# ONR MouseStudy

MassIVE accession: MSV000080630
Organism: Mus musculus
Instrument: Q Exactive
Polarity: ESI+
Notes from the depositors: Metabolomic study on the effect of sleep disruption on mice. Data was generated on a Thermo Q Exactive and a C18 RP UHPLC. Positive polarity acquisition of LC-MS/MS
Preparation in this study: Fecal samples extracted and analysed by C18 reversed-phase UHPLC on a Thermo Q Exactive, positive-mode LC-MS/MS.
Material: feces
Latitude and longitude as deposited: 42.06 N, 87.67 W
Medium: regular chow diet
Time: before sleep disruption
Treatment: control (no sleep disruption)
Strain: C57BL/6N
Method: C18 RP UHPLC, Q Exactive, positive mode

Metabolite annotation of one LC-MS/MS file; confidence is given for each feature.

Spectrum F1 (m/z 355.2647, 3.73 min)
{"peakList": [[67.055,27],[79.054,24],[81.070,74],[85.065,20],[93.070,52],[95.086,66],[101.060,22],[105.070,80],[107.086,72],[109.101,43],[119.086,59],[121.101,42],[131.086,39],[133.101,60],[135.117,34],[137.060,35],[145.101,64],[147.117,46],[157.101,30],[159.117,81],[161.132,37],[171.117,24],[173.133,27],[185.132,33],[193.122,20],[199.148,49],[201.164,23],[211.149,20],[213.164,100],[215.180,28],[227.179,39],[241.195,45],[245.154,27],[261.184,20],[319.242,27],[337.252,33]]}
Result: Level 4: C24H35O2+.
Peak formulas, by exact mass: 337.252 C24H33O+ (loss of H2O); 319.242 C24H31+ (loss of 2 H2O); 261.184 C17H25O2+ (loss of C7H10); 245.154 C16H21O2+; 241.195 C18H25+; 227.179 C17H23+; 215.180 C16H23+; 213.164 C16H21+; 211.149 C16H19+; 201.164 C15H21+; 199.148 C15H19+; 193.122 C12H17O2+; 185.132 C14H17+; 173.133 C13H17+; 171.117 C13H15+; 161.132 C12H17+; 159.117 C12H15+; 157.101 C12H13+; 147.117 C11H15+; 145.101 C11H13+; 137.060 C8H9O2+; 135.117 C10H15+; 131.086 C10H11+; 119.086 C9H11+; 109.101 C8H13+; 107.086 C8H11+; 105.070 C8H9+; 101.060 C5H9O2+; 95.086 C7H11+; 93.070 C7H9+; 85.065 C5H9O+; 81.070 C6H9+; 79.054 C6H7+; 67.055 C5H7+

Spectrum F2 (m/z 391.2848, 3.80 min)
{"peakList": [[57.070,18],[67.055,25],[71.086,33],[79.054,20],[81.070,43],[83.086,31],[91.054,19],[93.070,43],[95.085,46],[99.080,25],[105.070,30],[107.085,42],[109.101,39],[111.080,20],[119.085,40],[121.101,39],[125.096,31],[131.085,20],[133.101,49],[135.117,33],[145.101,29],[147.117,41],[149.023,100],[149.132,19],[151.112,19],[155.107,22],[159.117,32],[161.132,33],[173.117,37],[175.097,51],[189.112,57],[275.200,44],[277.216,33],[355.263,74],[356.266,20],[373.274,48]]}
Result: The ion is C24H39O4+. Likely class: Steroids and steroid derivatives.
Peak formulas, by exact mass: 373.274 C24H37O3+ (loss of H2O); 355.263 C24H35O2+ (loss of 2 H2O); 277.216 C18H29O2+; 275.200 C18H27O2+; 189.112 C9H17O4+; 175.097 C8H15O4+; 173.117 C9H17O3+; 161.132 C12H17+; 159.117 C12H15+; 155.107 C9H15O2+; 151.112 C10H15O+; 149.132 C11H17+; 149.023 C8H5O3+; 147.117 C11H15+; 145.101 C11H13+; 135.117 C10H15+; 131.085 C10H11+; 125.096 C8H13O+; 119.085 C9H11+; 111.080 C7H11O+; 109.101 C8H13+; 107.085 C8H11+; 105.070 C8H9+; 99.080 C6H11O+; 95.085 C7H11+; 93.070 C7H9+; 91.054 C7H7+; 83.086 C6H11+; 81.070 C6H9+; 79.054 C6H7+; 71.086 C5H11+; 67.055 C5H7+; 57.070 C4H9+

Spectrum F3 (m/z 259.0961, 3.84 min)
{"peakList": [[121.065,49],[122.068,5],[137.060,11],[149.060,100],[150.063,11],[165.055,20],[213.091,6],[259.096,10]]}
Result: O-Desmethylangolensin, CC(C(=O)c1ccc(O)cc1O)c1ccc(O)cc1; C15H14O4, [M+H]+. No standard was run. Likely class: Stilbenes.
Peak formulas, by exact mass: 259.096 C15H15O4+ (precursor); 213.091 C14H13O2+ (loss of CH2O2); 165.055 C9H9O3+ (*C(C)C(=O)c1ccc(O)cc1O); 149.060 C9H9O2+ (*C(=O)C(C)c1ccc(O)cc1); 137.060 C8H9O2+; 121.065 C8H9O+ (*C(C)c1ccc(O)cc1)
Ranked candidates for C15H14O4 [M+H]+: 0.97 O-Desmethylangolensin, CC(C(=O)c1ccc(O)cc1O)c1ccc(O)cc1; 0.03 something else

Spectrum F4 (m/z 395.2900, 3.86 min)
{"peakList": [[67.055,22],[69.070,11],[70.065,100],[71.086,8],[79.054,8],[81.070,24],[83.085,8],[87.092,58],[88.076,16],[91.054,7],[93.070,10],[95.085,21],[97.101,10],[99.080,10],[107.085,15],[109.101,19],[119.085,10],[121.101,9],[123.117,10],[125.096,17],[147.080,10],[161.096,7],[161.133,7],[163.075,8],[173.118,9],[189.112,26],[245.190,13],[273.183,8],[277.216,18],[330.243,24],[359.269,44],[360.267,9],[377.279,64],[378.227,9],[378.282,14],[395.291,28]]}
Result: The ion is C22H39N2O4+.
Peak formulas, by exact mass: 395.291 C22H39N2O4+ (precursor); 377.279 C22H37N2O3+ (loss of H2O); 359.269 C22H35N2O2+ (loss of 2 H2O); 330.243 C21H32NO2+ (loss of CH7NO2); 277.216 C18H29O2+; 245.190 C17H25O+; 189.112 C9H17O4+; 173.118 C9H17O3+; 163.075 C10H11O2+; 161.133 C12H17+; 161.096 C11H13O+; 147.080 C10H11O+; 125.096 C8H13O+; 123.117 C9H15+; 119.085 C9H11+; 109.101 C8H13+; 107.085 C8H11+; 99.080 C6H11O+; 97.101 C7H13+; 95.085 C7H11+; 93.070 C7H9+; 91.054 C7H7+; 88.076 C4H10NO+; 87.092 C4H11N2+; 83.085 C6H11+; 81.070 C6H9+; 79.054 C6H7+; 71.086 C5H11+; 70.065 C4H8N+; 69.070 C5H9+; 67.055 C5H7+

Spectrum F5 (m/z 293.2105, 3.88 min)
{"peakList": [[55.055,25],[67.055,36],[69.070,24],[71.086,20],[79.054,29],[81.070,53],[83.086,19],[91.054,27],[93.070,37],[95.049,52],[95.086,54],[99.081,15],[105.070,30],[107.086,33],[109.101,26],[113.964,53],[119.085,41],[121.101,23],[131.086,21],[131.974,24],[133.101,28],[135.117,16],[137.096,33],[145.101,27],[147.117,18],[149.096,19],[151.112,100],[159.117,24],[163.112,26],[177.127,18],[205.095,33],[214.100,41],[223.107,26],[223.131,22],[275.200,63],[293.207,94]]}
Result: No annotation.

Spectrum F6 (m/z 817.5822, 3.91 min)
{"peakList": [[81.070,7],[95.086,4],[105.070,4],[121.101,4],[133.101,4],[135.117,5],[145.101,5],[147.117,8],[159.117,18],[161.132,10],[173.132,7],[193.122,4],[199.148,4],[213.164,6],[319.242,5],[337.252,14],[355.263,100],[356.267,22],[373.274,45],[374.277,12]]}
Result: The ion is C48H81O10+. Likely class: Steroids and steroid derivatives.
Peak formulas, by exact mass: 373.274 C24H37O3+; 355.263 C24H35O2+; 337.252 C24H33O+; 319.242 C24H31+; 213.164 C16H21+; 199.148 C15H19+; 193.122 C12H17O2+; 173.132 C13H17+; 161.132 C12H17+; 159.117 C12H15+; 147.117 C11H15+; 145.101 C11H13+; 135.117 C10H15+; 105.070 C8H9+; 95.086 C7H11+; 81.070 C6H9+
Ranked candidates for C24H40O5 [2M+H]+: 0.30 Muricholic acid, CC(CCC(=O)O)C1CCC2C3C(O)C(O)C4CC(O)CCC4(C)C3CCC12C; 0.70 something else

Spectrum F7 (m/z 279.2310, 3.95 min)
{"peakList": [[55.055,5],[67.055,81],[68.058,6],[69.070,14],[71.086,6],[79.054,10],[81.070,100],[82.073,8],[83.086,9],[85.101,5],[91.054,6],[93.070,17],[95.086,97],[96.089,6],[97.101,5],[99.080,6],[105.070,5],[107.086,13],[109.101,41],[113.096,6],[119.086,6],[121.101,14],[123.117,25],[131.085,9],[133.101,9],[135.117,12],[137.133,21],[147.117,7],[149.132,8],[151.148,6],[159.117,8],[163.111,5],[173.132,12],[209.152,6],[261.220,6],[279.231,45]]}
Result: The ion is C18H31O2+. Likely class: Fatty Acyls.
Peak formulas, by exact mass: 279.231 C18H31O2+ (precursor); 261.220 C18H29O+ (loss of H2O); 209.152 C13H21O2+ (loss of C5H10); 163.111 C11H15O+; 151.148 C11H19+; 149.132 C11H17+; 147.117 C11H15+; 137.133 C10H17+; 135.117 C10H15+; 131.085 C10H11+; 123.117 C9H15+; 119.086 C9H11+; 113.096 C7H13O+; 109.101 C8H13+; 107.086 C8H11+; 105.070 C8H9+; 99.080 C6H11O+; 97.101 C7H13+; 95.086 C7H11+; 93.070 C7H9+; 91.054 C7H7+; 85.101 C6H13+; 83.086 C6H11+; 81.070 C6H9+; 79.054 C6H7+; 71.086 C5H11+; 69.070 C5H9+; 67.055 C5H7+; 55.055 C4H7+

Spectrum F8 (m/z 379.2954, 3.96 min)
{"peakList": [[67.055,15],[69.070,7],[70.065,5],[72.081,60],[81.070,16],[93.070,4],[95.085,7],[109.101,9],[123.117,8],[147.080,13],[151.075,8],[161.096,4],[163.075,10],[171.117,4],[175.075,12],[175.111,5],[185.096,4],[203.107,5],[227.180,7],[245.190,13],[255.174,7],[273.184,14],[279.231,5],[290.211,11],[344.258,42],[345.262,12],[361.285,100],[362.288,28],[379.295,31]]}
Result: C22H39N2O3+; most likely C22H38N2O3 as [M+H]+. No structure assigned.
Peak formulas, by exact mass: 379.295 C22H39N2O3+ (precursor); 361.285 C22H37N2O2+ (loss of H2O); 344.258 C22H34NO2+ (loss of H2O + NH3); 290.211 C18H28NO2+ (loss of C4H11NO); 279.231 C18H31O2+; 245.190 C17H25O+; 203.107 C13H15O2+; 185.096 C13H13O+; 175.111 C12H15O+; 175.075 C11H11O2+; 171.117 C13H15+; 163.075 C10H11O2+; 161.096 C11H13O+; 151.075 C9H11O2+; 147.080 C10H11O+; 123.117 C9H15+; 109.101 C8H13+; 95.085 C7H11+; 93.070 C7H9+; 81.070 C6H9+; 72.081 C4H10N+; 70.065 C4H8N+; 69.070 C5H9+; 67.055 C5H7+

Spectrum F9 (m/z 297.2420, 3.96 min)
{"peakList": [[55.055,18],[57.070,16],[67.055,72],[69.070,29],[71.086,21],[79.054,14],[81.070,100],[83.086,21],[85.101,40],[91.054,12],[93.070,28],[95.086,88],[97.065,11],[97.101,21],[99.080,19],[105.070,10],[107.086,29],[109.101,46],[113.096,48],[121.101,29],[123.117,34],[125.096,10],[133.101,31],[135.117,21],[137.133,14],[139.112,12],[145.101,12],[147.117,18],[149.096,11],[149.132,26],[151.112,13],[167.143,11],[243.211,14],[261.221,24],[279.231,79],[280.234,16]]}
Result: The ion is C18H33O3+.
Peak formulas, by exact mass: 279.231 C18H31O2+ (loss of H2O); 261.221 C18H29O+ (loss of 2 H2O); 243.211 C18H27+ (loss of 3 H2O); 167.143 C11H19O+; 151.112 C10H15O+; 149.132 C11H17+; 149.096 C10H13O+; 147.117 C11H15+; 145.101 C11H13+; 139.112 C9H15O+; 137.133 C10H17+; 135.117 C10H15+; 125.096 C8H13O+; 123.117 C9H15+; 113.096 C7H13O+; 109.101 C8H13+; 107.086 C8H11+; 105.070 C8H9+; 99.080 C6H11O+; 97.101 C7H13+; 97.065 C6H9O+; 95.086 C7H11+; 93.070 C7H9+; 91.054 C7H7+; 85.101 C6H13+; 83.086 C6H11+; 81.070 C6H9+; 79.054 C6H7+; 71.086 C5H11+; 69.070 C5H9+; 67.055 C5H7+; 57.070 C4H9+; 55.055 C4H7+

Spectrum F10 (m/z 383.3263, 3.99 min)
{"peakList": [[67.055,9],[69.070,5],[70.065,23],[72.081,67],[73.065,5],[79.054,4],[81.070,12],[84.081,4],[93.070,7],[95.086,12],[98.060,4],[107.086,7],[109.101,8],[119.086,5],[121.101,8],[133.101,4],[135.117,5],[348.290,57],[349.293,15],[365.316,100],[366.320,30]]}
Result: C22H43N2O3+; most likely C22H42N2O3 as [M+H]+. No structure assigned.
Peak formulas, by exact mass: 365.316 C22H41N2O2+ (loss of H2O); 348.290 C22H38NO2+ (loss of H2O + NH3); 135.117 C10H15+; 119.086 C9H11+; 109.101 C8H13+; 107.086 C8H11+; 98.060 C5H8NO+; 95.086 C7H11+; 93.070 C7H9+; 84.081 C5H10N+; 81.070 C6H9+; 79.054 C6H7+; 73.065 C4H9O+; 72.081 C4H10N+; 70.065 C4H8N+; 69.070 C5H9+; 67.055 C5H7+

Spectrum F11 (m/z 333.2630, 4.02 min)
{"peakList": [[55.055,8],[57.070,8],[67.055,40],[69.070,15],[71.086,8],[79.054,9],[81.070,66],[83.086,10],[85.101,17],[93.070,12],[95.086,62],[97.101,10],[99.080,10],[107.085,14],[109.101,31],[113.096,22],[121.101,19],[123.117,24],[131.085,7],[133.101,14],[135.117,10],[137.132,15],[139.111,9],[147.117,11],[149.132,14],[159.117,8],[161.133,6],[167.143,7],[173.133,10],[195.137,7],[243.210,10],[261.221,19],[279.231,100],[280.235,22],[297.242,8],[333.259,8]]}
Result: C18H37O5+; most likely C18H36O5 as [M+H]+. No structure assigned. Likely class: Fatty Acyls.
Peak formulas, by exact mass: 297.242 C18H33O3+ (loss of 2 H2O); 279.231 C18H31O2+ (loss of 3 H2O); 261.221 C18H29O+ (loss of H8O4); 243.210 C18H27+ (loss of H10O5); 173.133 C13H17+; 167.143 C11H19O+; 161.133 C12H17+; 159.117 C12H15+; 149.132 C11H17+; 147.117 C11H15+; 139.111 C9H15O+; 137.132 C10H17+; 135.117 C10H15+; 131.085 C10H11+; 123.117 C9H15+; 113.096 C7H13O+; 109.101 C8H13+; 107.085 C8H11+; 99.080 C6H11O+; 97.101 C7H13+; 95.086 C7H11+; 93.070 C7H9+; 85.101 C6H13+; 83.086 C6H11+; 81.070 C6H9+; 79.054 C6H7+; 71.086 C5H11+; 69.070 C5H9+; 67.055 C5H7+; 57.070 C4H9+; 55.055 C4H7+
Ranked candidates for C18H36O5 [M+H]+: 0.05 CCCCCC(O)C(O)CC(O)CCCCCCCCC(=O)O (in silico); 0.04 9,10,13-trihydroxystearic acid, CCCCCC(O)CCC(O)C(O)CCCCCCCC(=O)O; 0.03 9,12,13-trihydroxyoctadecanoic acid, CCCCCC(O)C(O)CCC(O)CCCCCCCC(=O)O (in silico); 0.88 something else

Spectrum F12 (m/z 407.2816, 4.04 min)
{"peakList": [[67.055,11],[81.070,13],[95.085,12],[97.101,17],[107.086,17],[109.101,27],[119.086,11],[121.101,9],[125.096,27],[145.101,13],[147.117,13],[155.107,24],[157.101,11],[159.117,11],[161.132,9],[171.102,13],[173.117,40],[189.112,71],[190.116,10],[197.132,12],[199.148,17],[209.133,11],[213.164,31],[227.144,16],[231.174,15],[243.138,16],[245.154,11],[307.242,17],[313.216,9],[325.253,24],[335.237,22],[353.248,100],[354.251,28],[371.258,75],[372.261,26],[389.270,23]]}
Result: Formula C24H38O5, ion [M+H]+. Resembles 3-alpha-7-beta-12-keto (CC(CCC(=O)O)C1CCC2C3C(O)CC4CC(O)CCC4(C)C3CC(=O)C12C) but not peak for peak; possibly an isomer. Belongs to Steroids and steroid derivatives.
Peak formulas, by exact mass: 389.270 C24H37O4+ (loss of H2O); 371.258 C24H35O3+ (loss of 2 H2O); 353.248 C24H33O2+ (loss of 3 H2O); 335.237 C24H31O+ (loss of H8O4); 325.253 C23H33O+ (loss of CH6O4); 307.242 C23H31+; 245.154 C16H21O2+; 231.174 C16H23O+; 213.164 C16H21+; 199.148 C15H19+; 197.132 C15H17+; 161.132 C12H17+; 159.117 C12H15+; 157.101 C12H13+; 147.117 C11H15+; 145.101 C11H13+; 119.086 C9H11+; 109.101 C8H13+; 107.086 C8H11+; 95.085 C7H11+; 81.070 C6H9+

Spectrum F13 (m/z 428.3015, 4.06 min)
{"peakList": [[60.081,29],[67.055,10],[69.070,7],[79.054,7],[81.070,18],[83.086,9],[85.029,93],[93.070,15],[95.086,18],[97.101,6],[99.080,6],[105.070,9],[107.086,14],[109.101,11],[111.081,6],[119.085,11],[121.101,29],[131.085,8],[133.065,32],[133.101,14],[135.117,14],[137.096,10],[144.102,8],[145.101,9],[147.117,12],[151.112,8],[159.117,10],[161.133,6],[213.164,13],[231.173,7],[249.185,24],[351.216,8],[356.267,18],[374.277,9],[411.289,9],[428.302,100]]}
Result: acylcarnitine; CAR 16:2;O2; C23H41NO6; [M+H]+. Only the carbons, unsaturation and extra oxygens of the chain are known.
Peak formulas, by exact mass: 428.302 C23H42NO6+ (precursor); 351.216 C20H31O5+ (loss of C3H11NO); 249.185 C16H25O2+; 231.173 C16H23O+; 213.164 C16H21+; 161.133 C12H17+; 159.117 C12H15+; 151.112 C10H15O+; 147.117 C11H15+; 145.101 C11H13+; 144.102 C7H14NO2+; 137.096 C9H13O+; 135.117 C10H15+; 133.065 C9H9O+; 131.085 C10H11+; 119.085 C9H11+; 111.081 C7H11O+; 109.101 C8H13+; 107.086 C8H11+; 105.070 C8H9+; 99.080 C6H11O+; 97.101 C7H13+; 95.086 C7H11+; 93.070 C7H9+; 85.029 C4H5O2+; 83.086 C6H11+; 81.070 C6H9+; 79.054 C6H7+; 69.070 C5H9+; 67.055 C5H7+; 60.081 C3H10N+

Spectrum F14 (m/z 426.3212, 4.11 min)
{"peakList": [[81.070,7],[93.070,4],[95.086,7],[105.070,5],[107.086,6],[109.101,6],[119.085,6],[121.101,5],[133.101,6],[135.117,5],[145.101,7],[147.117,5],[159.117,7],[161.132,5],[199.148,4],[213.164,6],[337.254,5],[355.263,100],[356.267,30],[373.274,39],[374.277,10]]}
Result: C24H40O5, [M+NH4]+: cholic acid or an isomer (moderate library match). CC(CCC(=O)O)C1CCC2C3C(O)CC4CC(O)CCC4(C)C3CC(O)C12C. Class: Lipids and lipid-like molecules / Steroids and steroid derivatives.
Peak formulas, by exact mass: 373.274 C24H37O3+ (loss of 2 H2O + NH3); 355.263 C24H35O2+ (loss of H9NO3); 337.254 C24H33O+ (loss of H11NO4); 213.164 C16H21+; 199.148 C15H19+; 161.132 C12H17+; 159.117 C12H15+; 147.117 C11H15+; 145.101 C11H13+; 135.117 C10H15+; 119.085 C9H11+; 107.086 C8H11+; 105.070 C8H9+; 95.086 C7H11+; 93.070 C7H9+; 81.070 C6H9+

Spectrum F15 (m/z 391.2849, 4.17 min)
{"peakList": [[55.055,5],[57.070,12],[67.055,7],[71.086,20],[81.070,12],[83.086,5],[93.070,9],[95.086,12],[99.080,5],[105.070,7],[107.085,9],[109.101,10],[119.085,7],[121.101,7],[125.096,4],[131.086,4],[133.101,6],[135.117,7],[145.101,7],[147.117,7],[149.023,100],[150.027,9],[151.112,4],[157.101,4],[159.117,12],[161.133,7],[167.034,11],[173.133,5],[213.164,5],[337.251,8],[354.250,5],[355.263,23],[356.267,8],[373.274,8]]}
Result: The ion is C24H39O4+.
Peak formulas, by exact mass: 373.274 C24H37O3+ (loss of H2O); 355.263 C24H35O2+ (loss of 2 H2O); 337.251 C24H33O+ (loss of 3 H2O); 213.164 C16H21+; 173.133 C13H17+; 167.034 C8H7O4+; 161.133 C12H17+; 159.117 C12H15+; 157.101 C12H13+; 151.112 C10H15O+; 149.023 C8H5O3+; 147.117 C11H15+; 145.101 C11H13+; 135.117 C10H15+; 131.086 C10H11+; 125.096 C8H13O+; 119.085 C9H11+; 109.101 C8H13+; 107.085 C8H11+; 105.070 C8H9+; 99.080 C6H11O+; 95.086 C7H11+; 93.070 C7H9+; 83.086 C6H11+; 81.070 C6H9+; 71.086 C5H11+; 67.055 C5H7+; 57.070 C4H9+; 55.055 C4H7+

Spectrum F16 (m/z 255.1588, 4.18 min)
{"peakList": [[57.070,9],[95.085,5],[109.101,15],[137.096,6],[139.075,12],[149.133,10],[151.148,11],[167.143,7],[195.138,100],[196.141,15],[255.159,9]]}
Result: C14H23O4+; most likely C14H22O4 as [M+H]+. No structure assigned.
Peak formulas, by exact mass: 255.159 C14H23O4+ (precursor); 195.138 C12H19O2+ (loss of C2H4O2); 167.143 C11H19O+ (loss of C3H4O3); 151.148 C11H19+; 149.133 C11H17+; 139.075 C8H11O2+; 137.096 C9H13O+; 109.101 C8H13+; 95.085 C7H11+; 57.070 C4H9+

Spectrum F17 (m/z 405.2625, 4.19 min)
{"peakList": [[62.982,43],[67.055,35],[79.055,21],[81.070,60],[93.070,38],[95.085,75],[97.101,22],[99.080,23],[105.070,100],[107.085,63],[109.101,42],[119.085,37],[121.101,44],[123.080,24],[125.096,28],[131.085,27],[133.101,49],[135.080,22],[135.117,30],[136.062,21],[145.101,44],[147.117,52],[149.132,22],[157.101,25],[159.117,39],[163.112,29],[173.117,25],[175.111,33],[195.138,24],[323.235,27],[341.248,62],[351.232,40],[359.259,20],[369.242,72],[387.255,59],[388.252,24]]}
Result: The ion is C24H37O5+. Likely class: Steroids and steroid derivatives.
Peak formulas, by exact mass: 387.255 C24H35O4+ (loss of H2O); 369.242 C24H33O3+ (loss of 2 H2O); 359.259 C23H35O3+ (loss of CH2O2); 351.232 C24H31O2+ (loss of 3 H2O); 341.248 C23H33O2+ (loss of CH2O2 + H2O); 323.235 C23H31O+ (loss of CH6O4); 195.138 C12H19O2+; 175.111 C12H15O+; 173.117 C9H17O3+; 163.112 C11H15O+; 159.117 C12H15+; 157.101 C12H13+; 149.132 C11H17+; 147.117 C11H15+; 145.101 C11H13+; 135.117 C10H15+; 135.080 C9H11O+; 131.085 C10H11+; 125.096 C8H13O+; 123.080 C8H11O+; 119.085 C9H11+; 109.101 C8H13+; 107.085 C8H11+; 105.070 C8H9+; 99.080 C6H11O+; 97.101 C7H13+; 95.085 C7H11+; 93.070 C7H9+; 81.070 C6H9+; 79.055 C6H7+; 67.055 C5H7+

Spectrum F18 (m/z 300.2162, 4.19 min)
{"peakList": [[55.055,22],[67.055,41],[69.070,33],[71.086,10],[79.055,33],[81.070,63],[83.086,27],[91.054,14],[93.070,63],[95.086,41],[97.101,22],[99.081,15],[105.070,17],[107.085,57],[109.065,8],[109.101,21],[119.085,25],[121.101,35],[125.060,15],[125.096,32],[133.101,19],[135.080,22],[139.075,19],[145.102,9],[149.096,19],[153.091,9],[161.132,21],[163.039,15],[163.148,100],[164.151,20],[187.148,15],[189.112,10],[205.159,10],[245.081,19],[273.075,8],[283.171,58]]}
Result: C16H30NO4+; most likely C16H26O4 as [M+NH4]+. No structure assigned.
Peak formulas, by exact mass: 205.159 C14H21O+ (loss of C2H9NO3); 189.112 C9H17O4+; 187.148 C14H19+; 163.148 C12H19+; 161.132 C12H17+; 153.091 C9H13O2+; 149.096 C10H13O+; 145.102 C11H13+; 139.075 C8H11O2+; 135.080 C9H11O+; 125.096 C8H13O+; 125.060 C7H9O2+; 119.085 C9H11+; 109.101 C8H13+; 109.065 C7H9O+; 107.085 C8H11+; 105.070 C8H9+; 99.081 C6H11O+; 97.101 C7H13+; 95.086 C7H11+; 93.070 C7H9+; 91.054 C7H7+; 83.086 C6H11+; 81.070 C6H9+; 79.055 C6H7+; 71.086 C5H11+; 69.070 C5H9+; 67.055 C5H7+; 55.055 C4H7+
